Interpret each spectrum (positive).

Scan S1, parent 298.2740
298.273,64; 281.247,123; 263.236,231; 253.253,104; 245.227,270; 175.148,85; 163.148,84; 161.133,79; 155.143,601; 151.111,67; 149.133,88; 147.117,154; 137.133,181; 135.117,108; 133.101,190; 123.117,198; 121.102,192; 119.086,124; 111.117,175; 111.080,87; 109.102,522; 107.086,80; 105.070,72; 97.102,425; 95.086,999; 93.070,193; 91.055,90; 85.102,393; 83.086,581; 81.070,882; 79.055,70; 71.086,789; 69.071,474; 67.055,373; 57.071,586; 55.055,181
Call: Fragments: 155.143 C10H19O+, 95.086 C7H11+, 83.086 C6H11+, 81.070 C6H9+, 71.086 C5H11+, 57.071 C4H9+. Ion formula C18H36NO2+; adduct and structure open. Observed at 10.2 min.

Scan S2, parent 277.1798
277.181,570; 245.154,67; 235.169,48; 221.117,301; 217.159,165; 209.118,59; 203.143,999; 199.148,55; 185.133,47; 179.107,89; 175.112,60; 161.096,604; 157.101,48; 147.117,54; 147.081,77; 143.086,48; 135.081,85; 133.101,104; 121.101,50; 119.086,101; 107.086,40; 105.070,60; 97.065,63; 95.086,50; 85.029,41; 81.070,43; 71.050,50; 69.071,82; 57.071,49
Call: Peaks explained: 221.117 C13H17O3+, 217.159 C15H21O+, 203.143 C14H19O+, 161.096 C11H13O+, 133.101 C10H13+, 119.086 C9H11+. Ion formula C17H25O3+; adduct and structure open. Observed at 10.2 min.

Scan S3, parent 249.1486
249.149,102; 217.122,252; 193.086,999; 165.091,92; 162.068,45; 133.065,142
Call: Assigned ions: 217.122 C14H17O2+, 193.086 C11H13O3+, 165.091 C10H13O2+, 133.065 C9H9O+. Ion formula C15H21O3+; adduct and structure open. Observed at 10.3 min.

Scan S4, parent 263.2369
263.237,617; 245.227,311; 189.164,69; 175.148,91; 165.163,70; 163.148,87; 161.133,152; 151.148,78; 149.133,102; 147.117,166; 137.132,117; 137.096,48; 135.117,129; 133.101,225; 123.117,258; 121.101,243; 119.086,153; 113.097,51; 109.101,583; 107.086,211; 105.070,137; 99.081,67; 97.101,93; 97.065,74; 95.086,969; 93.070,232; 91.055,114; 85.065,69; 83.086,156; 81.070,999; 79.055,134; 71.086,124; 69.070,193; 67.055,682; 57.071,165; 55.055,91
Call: Ion formula C18H31O+; adduct and structure open. Observed at 10.5 min.

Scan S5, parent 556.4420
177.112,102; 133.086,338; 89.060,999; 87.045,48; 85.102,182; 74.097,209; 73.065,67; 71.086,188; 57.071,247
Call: Peaks explained: 177.112 C8H17O4+, 133.086 C6H13O3+, 89.060 C4H9O2+, 85.102 C6H13+, 71.086 C5H11+, 57.071 C4H9+. Ion formula C28H62NO9+; adduct and structure open. Likely class: Organooxygen compounds. Observed at 10.5 min.

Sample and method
Source given for the study: environmental samples
Acquired on: Q Exactive HF
Preparation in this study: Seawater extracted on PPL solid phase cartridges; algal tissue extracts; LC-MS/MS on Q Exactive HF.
Sample metadata: water position: Benthos; setting: kelp forest site 1; extract: PPL solid phase extraction; material: seawater dissolved organic matter
Dataset: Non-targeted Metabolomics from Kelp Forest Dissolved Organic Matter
